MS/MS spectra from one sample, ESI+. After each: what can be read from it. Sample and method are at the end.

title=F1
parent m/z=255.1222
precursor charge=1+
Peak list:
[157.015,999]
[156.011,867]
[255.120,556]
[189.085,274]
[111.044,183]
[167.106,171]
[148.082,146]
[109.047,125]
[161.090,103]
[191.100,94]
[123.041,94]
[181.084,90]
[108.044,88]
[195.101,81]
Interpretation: Unknown. RT = 4.2 min

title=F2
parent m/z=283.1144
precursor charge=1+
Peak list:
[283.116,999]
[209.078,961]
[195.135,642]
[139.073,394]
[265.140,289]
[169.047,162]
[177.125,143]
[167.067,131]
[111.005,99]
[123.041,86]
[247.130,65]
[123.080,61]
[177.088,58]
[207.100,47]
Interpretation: C12H20NaO6+; most likely C12H20O6 as [M+Na]+. No structure assigned. (p = 0.93). RT = 3.8 min.
Peak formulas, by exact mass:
111.005: C3H4NaO3+
139.073: C6H12NaO2+
167.067: C7H12NaO3+
169.047: C6H10NaO4+
177.088: C9H14NaO2+
177.125: C10H18NaO+
195.135: C10H20NaO2+
209.078: C9H14NaO4+
283.116: C12H20NaO6+ (precursor)

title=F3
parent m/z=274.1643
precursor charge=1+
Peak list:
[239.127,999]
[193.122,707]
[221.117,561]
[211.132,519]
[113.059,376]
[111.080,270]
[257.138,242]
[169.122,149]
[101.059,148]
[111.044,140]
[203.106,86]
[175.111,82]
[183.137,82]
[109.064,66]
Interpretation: The ion is C13H24NO5+. (p = 1.00). RT = 4.4 min.
Peak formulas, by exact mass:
101.059: C5H9O2+
109.064: C7H9O+
111.044: C6H7O2+
111.080: C7H11O+
113.059: C6H9O2+
169.122: C10H17O2+
175.111: C12H15O+
183.137: C11H19O2+
193.122: C12H17O2+
203.106: C13H15O2+
211.132: C12H19O3+
221.117: C13H17O3+
239.127: C13H19O4+
257.138: C13H21O5+

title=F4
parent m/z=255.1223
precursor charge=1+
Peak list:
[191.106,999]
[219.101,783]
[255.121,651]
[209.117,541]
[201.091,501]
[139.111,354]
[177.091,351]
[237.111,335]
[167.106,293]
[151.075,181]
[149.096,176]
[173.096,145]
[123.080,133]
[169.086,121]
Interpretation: The ion is C13H19O5+. (p = 1.00). RT = 3.9 min.
Peak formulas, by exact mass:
139.111: C9H15O+
149.096: C10H13O+
151.075: C9H11O2+
167.106: C10H15O2+
169.086: C9H13O3+
173.096: C12H13O+
177.091: C11H13O2+
191.106: C12H15O2+
201.091: C13H13O2+
209.117: C12H17O3+
219.101: C13H15O3+
237.111: C13H17O4+
255.121: C13H19O5+ (precursor)

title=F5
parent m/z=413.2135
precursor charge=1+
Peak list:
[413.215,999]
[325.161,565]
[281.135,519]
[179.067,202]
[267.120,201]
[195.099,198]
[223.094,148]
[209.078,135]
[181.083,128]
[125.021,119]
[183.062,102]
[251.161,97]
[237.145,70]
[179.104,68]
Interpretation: C19H34NaO8+; most likely C19H34O8 as [M+Na]+. No structure assigned. (p = 0.93). RT = 4.5 min.
Peak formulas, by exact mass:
125.021: C4H6NaO3+
179.067: C8H12NaO3+
179.104: C9H16NaO2+
181.083: C8H14NaO3+
183.062: C7H12NaO4+
195.099: C9H16NaO3+
209.078: C9H14NaO4+
223.094: C10H16NaO4+
237.145: C12H22NaO3+
251.161: C13H24NaO3+
267.120: C12H20NaO5+
281.135: C13H22NaO5+
413.215: C19H34NaO8+ (precursor)

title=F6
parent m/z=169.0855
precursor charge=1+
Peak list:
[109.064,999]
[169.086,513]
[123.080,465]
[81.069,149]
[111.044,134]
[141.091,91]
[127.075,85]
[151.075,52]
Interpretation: The ion is C9H13O3+. (p = 1.00). RT = 3.8 min.
Peak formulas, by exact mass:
81.069: C6H9+
109.064: C7H9O+
111.044: C6H7O2+
127.075: C7H11O2+
141.091: C8H13O2+
151.075: C9H11O2+
169.086: C9H13O3+ (precursor)

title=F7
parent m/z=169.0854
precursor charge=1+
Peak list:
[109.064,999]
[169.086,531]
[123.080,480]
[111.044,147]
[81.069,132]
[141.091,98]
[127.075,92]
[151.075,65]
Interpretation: The ion is C9H13O3+. (p = 1.00). RT = 3.8 min.
Peak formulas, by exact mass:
81.069: C6H9+
109.064: C7H9O+
111.044: C6H7O2+
127.075: C7H11O2+
141.091: C8H13O2+
151.075: C9H11O2+
169.086: C9H13O3+ (precursor)

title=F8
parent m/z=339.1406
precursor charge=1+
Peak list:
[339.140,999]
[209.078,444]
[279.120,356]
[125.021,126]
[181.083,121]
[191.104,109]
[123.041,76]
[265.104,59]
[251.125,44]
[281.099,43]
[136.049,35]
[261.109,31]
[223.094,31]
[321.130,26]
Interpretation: C15H24NaO7+; most likely C15H24O7 as [M+Na]+. No structure assigned. (p = 0.95). RT = 4.6 min.
Peak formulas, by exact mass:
125.021: C4H6NaO3+
181.083: C8H14NaO3+
191.104: C10H16NaO2+
209.078: C9H14NaO4+
223.094: C10H16NaO4+
261.109: C13H18NaO4+
265.104: C12H18NaO5+
279.120: C13H20NaO5+
321.130: C15H22NaO6+
339.140: C15H24NaO7+ (precursor)

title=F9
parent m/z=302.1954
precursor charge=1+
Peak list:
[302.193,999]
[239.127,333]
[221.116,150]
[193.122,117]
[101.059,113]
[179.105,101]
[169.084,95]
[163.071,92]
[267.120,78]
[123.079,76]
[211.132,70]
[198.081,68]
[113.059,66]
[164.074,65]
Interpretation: The ion is C15H28NO5+. (p = 0.93). RT = 4.4 min.
Peak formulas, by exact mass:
101.059: C5H9O2+
113.059: C6H9O2+
169.084: C9H13O3+
193.122: C12H17O2+
211.132: C12H19O3+
221.116: C13H17O3+
239.127: C13H19O4+
302.193: C15H28NO5+ (precursor)

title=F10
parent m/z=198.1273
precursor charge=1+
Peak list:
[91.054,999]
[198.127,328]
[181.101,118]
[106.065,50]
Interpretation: The ion is C14H16N+. Likely class: Benzene and substituted derivatives. (p = 1.00). RT = 3.7 min.
Peak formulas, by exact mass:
91.054: C7H7+
106.065: C7H8N+
181.101: C14H13+
198.127: C14H16N+ (precursor)

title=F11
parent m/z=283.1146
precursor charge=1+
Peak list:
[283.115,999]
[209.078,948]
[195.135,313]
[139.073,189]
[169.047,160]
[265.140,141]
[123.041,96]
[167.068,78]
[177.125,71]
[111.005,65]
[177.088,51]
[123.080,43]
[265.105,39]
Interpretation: C12H20NaO6+; most likely C12H20O6 as [M+Na]+. No structure assigned. (p = 0.93). RT = 3.8 min.
Peak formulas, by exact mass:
111.005: C3H4NaO3+
139.073: C6H12NaO2+
167.068: C7H12NaO3+
169.047: C6H10NaO4+
177.088: C9H14NaO2+
177.125: C10H18NaO+
195.135: C10H20NaO2+
209.078: C9H14NaO4+
265.105: C12H18NaO5+
283.115: C12H20NaO6+ (precursor)

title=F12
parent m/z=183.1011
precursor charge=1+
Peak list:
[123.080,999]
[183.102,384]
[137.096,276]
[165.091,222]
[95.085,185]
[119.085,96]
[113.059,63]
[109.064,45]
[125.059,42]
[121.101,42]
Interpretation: C10H15O3+; most likely C10H14O3 as [M+H]+. No structure assigned. (p = 0.87). RT = 4.2 min.
Peak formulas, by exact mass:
95.085: C7H11+
109.064: C7H9O+
113.059: C6H9O2+
119.085: C9H11+
121.101: C9H13+
125.059: C7H9O2+
137.096: C9H13O+
165.091: C10H13O2+
183.102: C10H15O3+ (precursor)

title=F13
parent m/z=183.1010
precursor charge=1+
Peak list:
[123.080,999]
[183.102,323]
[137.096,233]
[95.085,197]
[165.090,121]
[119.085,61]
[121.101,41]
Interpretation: C10H15O3+; most likely C10H14O3 as [M+H]+. No structure assigned. (p = 0.87). RT = 4.7 min.
Peak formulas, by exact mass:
95.085: C7H11+
119.085: C9H11+
121.101: C9H13+
137.096: C9H13O+
165.090: C10H13O2+
183.102: C10H15O3+ (precursor)

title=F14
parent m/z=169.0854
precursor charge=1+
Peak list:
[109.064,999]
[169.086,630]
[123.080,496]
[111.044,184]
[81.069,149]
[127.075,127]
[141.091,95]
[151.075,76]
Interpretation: The ion is C9H13O3+. (p = 1.00). RT = 4.5 min.
Peak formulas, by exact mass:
81.069: C6H9+
109.064: C7H9O+
111.044: C6H7O2+
127.075: C7H11O2+
141.091: C8H13O2+
151.075: C9H11O2+
169.086: C9H13O3+ (precursor)

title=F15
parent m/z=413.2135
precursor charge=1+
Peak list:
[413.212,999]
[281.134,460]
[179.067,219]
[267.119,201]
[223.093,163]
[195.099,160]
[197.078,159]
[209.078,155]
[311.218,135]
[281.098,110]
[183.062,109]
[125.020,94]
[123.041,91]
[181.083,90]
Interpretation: C19H34NaO8+; most likely C19H34O8 as [M+Na]+. No structure assigned. (p = 0.93). RT = 4.7 min.
Peak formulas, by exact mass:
125.020: C4H6NaO3+
179.067: C8H12NaO3+
181.083: C8H14NaO3+
183.062: C7H12NaO4+
195.099: C9H16NaO3+
197.078: C8H14NaO4+
209.078: C9H14NaO4+
223.093: C10H16NaO4+
267.119: C12H20NaO5+
281.098: C12H18NaO6+
281.134: C13H22NaO5+
311.218: C16H32NaO4+
413.212: C19H34NaO8+ (precursor)

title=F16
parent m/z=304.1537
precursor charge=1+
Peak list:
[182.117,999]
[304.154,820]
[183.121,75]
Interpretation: Level 2: Cocaine | C17H21NO4 | [M+H]+ | c1ccccc1C(=O)OC1CC2CCC(C1C(=O)OC)N2C. Belongs to Benzenoids / Benzene and substituted derivatives. RT = 4.2 min.
Peak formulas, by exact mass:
182.117: C10H16NO2+
304.154: C17H22NO4+ (precursor)

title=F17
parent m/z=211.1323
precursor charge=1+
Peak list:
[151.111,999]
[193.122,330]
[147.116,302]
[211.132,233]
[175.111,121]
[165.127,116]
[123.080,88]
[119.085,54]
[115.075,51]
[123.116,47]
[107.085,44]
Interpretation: C12H19O3+; most likely C12H18O3 as [M+H]+. No structure assigned. (p = 0.85). RT = 4.1 min.
Peak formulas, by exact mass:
107.085: C8H11+
115.075: C6H11O2+
119.085: C9H11+
123.116: C9H15+
147.116: C11H15+
151.111: C10H15O+
165.127: C11H17O+
175.111: C12H15O+
193.122: C12H17O2+
211.132: C12H19O3+ (precursor)

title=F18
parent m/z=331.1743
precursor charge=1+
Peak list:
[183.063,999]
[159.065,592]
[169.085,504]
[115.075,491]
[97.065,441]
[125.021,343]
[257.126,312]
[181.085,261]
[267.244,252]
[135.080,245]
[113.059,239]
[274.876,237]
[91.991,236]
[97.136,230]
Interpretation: No annotation. RT = 3.7 min

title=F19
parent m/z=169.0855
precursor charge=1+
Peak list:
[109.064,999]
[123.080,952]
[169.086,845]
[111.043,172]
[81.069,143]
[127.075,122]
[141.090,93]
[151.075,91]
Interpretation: The ion is C9H13O3+. (p = 1.00). RT = 4.7 min.
Peak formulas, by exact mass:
81.069: C6H9+
109.064: C7H9O+
111.043: C6H7O2+
127.075: C7H11O2+
141.090: C8H13O2+
151.075: C9H11O2+
169.086: C9H13O3+ (precursor)

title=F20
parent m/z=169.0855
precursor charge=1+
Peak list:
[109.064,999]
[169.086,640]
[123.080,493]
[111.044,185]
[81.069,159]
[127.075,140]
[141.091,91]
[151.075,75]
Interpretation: The ion is C9H13O3+. (p = 1.00). RT = 4.5 min.
Peak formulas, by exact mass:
81.069: C6H9+
109.064: C7H9O+
111.044: C6H7O2+
127.075: C7H11O2+
141.091: C8H13O2+
151.075: C9H11O2+
169.086: C9H13O3+ (precursor)

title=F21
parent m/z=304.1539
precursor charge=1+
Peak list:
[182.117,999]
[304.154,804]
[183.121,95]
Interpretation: Cocaine, C17H21NO4, [M+H]+, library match (level 2). SMILES COC(=O)C1C(OC(=O)c2ccccc2)CC2CCC1N2C. (Benzene and substituted derivatives). RT = 4.2 min.
Peak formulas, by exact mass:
182.117: C10H16NO2+
304.154: C17H22NO4+ (precursor)

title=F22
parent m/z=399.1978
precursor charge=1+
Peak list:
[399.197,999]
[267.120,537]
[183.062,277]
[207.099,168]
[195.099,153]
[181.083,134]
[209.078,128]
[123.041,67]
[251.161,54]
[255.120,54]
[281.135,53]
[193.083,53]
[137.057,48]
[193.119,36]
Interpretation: C18H32NaO8+; most likely C18H32O8 as [M+Na]+. No structure assigned. (p = 0.98). RT = 4.7 min.
Peak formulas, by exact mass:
137.057: C6H10NaO2+
181.083: C8H14NaO3+
183.062: C7H12NaO4+
193.083: C9H14NaO3+
193.119: C10H18NaO2+
195.099: C9H16NaO3+
207.099: C10H16NaO3+
209.078: C9H14NaO4+
251.161: C13H24NaO3+
255.120: C11H20NaO5+
267.120: C12H20NaO5+
281.135: C13H22NaO5+
399.197: C18H32NaO8+ (precursor)

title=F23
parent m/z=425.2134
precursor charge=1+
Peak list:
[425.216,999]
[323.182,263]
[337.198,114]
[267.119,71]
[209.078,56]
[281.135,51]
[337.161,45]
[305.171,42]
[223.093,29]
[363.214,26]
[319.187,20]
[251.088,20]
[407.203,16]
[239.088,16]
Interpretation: C20H34NaO8+; most likely C20H34O8 as [M+Na]+. No structure assigned. (p = 0.99). RT = 4.3 min.
Peak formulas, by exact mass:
209.078: C9H14NaO4+
223.093: C10H16NaO4+
239.088: C10H16NaO5+
251.088: C11H16NaO5+
267.119: C12H20NaO5+
281.135: C13H22NaO5+
305.171: C16H26NaO4+
319.187: C17H28NaO4+
323.182: C16H28NaO5+
363.214: C19H32NaO5+
407.203: C20H32NaO7+
425.216: C20H34NaO8+ (precursor)

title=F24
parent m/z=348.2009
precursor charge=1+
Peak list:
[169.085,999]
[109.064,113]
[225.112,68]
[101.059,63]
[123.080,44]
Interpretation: C16H30NO7+; most likely C16H26O7 as [M+NH4]+. No structure assigned. (p = 0.94). RT = 3.6 min.
Peak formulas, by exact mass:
101.059: C5H9O2+
109.064: C7H9O+
169.085: C9H13O3+

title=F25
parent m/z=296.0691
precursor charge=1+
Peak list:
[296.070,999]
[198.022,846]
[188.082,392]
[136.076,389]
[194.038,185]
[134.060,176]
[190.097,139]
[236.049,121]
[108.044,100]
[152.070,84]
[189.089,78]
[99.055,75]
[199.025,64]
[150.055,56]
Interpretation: Neutral formula C12H13N3O4S ([M+H]+); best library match Acetyl-sulfamethoxazole, SMILES CC(=O)Nc1ccc(S(=O)(=O)Nc2cc(C)on2)cc1. Class: Benzenoids / Benzene and substituted derivatives. RT = 4.7 min.
Peak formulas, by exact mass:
134.060: C8H8NO+
136.076: C8H10NO+
150.055: C8H8NO2+
152.070: C8H10NO2+
188.082: C10H10N3O+
190.097: C10H12N3O+
194.038: C8H8N3OS+
198.022: C8H8NO3S+
236.049: C10H10N3O2S+
296.070: C12H14N3O4S+ (precursor)

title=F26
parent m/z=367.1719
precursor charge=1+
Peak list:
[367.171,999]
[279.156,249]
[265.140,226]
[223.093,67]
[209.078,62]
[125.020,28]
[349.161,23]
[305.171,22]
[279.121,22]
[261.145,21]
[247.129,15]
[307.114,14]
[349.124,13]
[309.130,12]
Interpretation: C17H28NaO7+; most likely C17H28O7 as [M+Na]+. No structure assigned. (p = 0.91). RT = 3.7 min.
Peak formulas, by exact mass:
125.020: C4H6NaO3+
209.078: C9H14NaO4+
223.093: C10H16NaO4+
247.129: C13H20NaO3+
261.145: C14H22NaO3+
265.140: C13H22NaO4+
279.156: C14H24NaO4+
305.171: C16H26NaO4+
307.114: C14H20NaO6+
309.130: C14H22NaO6+
349.161: C17H26NaO6+
367.171: C17H28NaO7+ (precursor)

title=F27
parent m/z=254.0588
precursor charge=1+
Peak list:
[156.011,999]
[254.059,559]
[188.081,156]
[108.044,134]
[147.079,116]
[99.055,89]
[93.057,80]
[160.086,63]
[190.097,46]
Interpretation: C10H12N3O3S+; most likely C10H11N3O3S as [M+H]+. No structure assigned. Likely class: Benzene and substituted derivatives. (p = 0.99). RT = 4.4 min.
Peak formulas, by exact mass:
99.055: C4H7N2O+
108.044: C6H6NO+
147.079: C8H9N3+•
156.011: C6H6NO2S+
160.086: C9H10N3+
188.081: C10H10N3O+
190.097: C10H12N3O+
254.059: C10H12N3O3S+ (precursor)

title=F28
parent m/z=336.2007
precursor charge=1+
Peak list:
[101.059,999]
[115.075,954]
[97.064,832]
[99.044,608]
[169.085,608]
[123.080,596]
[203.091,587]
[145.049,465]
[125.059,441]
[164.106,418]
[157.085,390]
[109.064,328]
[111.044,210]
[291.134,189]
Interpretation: The ion is C15H30NO7+. (p = 0.98). RT = 4.3 min.
Peak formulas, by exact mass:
97.064: C6H9O+
99.044: C5H7O2+
101.059: C5H9O2+
109.064: C7H9O+
111.044: C6H7O2+
115.075: C6H11O2+
125.059: C7H9O2+
145.049: C6H9O4+
157.085: C8H13O3+
164.106: C10H14NO+
169.085: C9H13O3+
203.091: C9H15O5+

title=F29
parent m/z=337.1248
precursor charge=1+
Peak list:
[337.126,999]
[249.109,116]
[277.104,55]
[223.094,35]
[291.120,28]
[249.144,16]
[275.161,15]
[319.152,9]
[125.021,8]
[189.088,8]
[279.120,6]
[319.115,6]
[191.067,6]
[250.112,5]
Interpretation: C15H22NaO7+; most likely C15H22O7 as [M+Na]+. No structure assigned. (p = 0.98). RT = 4.8 min.
Peak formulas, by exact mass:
125.021: C4H6NaO3+
189.088: C10H14NaO2+
191.067: C9H12NaO3+
223.094: C10H16NaO4+
249.109: C12H18NaO4+
249.144: C13H22NaO3+
277.104: C13H18NaO5+
291.120: C14H20NaO5+
319.115: C15H20NaO6+
337.126: C15H22NaO7+ (precursor)

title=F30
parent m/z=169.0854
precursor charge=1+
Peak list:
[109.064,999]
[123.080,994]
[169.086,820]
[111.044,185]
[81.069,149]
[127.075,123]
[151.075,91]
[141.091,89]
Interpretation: The ion is C9H13O3+. (p = 1.00). RT = 4.7 min.
Peak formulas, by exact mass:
81.069: C6H9+
109.064: C7H9O+
111.044: C6H7O2+
127.075: C7H11O2+
141.091: C8H13O2+
151.075: C9H11O2+
169.086: C9H13O3+ (precursor)

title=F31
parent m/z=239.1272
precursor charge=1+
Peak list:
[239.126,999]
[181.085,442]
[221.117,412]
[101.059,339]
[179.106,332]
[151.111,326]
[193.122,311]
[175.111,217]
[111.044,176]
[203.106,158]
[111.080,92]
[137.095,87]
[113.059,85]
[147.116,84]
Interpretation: The ion is C13H19O4+. (p = 0.91). RT = 4.4 min.
Peak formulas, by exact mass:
101.059: C5H9O2+
111.044: C6H7O2+
111.080: C7H11O+
113.059: C6H9O2+
137.095: C9H13O+
147.116: C11H15+
151.111: C10H15O+
175.111: C12H15O+
179.106: C11H15O2+
181.085: C10H13O3+
193.122: C12H17O2+
203.106: C13H15O2+
221.117: C13H17O3+
239.126: C13H19O4+ (precursor)

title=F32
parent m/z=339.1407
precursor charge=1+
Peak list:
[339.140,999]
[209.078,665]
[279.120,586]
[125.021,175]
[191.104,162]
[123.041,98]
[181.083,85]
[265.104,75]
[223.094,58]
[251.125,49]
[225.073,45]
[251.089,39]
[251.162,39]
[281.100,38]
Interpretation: C15H24NaO7+; most likely C15H24O7 as [M+Na]+. No structure assigned. (p = 0.95). RT = 4.6 min.
Peak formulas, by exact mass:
125.021: C4H6NaO3+
181.083: C8H14NaO3+
191.104: C10H16NaO2+
209.078: C9H14NaO4+
223.094: C10H16NaO4+
225.073: C9H14NaO5+
265.104: C12H18NaO5+
279.120: C13H20NaO5+
339.140: C15H24NaO7+ (precursor)

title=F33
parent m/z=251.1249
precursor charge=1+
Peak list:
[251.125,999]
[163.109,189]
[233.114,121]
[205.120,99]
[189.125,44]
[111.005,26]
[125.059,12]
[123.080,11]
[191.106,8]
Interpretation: C12H20NaO4+; most likely C12H20O4 as [M+Na]+. No structure assigned. (p = 0.96). RT = 4.6 min.
Peak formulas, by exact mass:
111.005: C3H4NaO3+
125.059: C7H9O2+
163.109: C9H16NaO+
189.125: C11H18NaO+
191.106: C12H15O2+
205.120: C11H18NaO2+
233.114: C12H18NaO3+
251.125: C12H20NaO4+ (precursor)

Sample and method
Acquired on: LTQ Orbitrap Elite
Study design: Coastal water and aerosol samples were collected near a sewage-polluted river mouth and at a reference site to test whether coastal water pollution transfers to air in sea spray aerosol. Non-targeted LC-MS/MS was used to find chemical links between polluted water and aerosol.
Run type: standard
Material: sea spray aerosol on filter
Title: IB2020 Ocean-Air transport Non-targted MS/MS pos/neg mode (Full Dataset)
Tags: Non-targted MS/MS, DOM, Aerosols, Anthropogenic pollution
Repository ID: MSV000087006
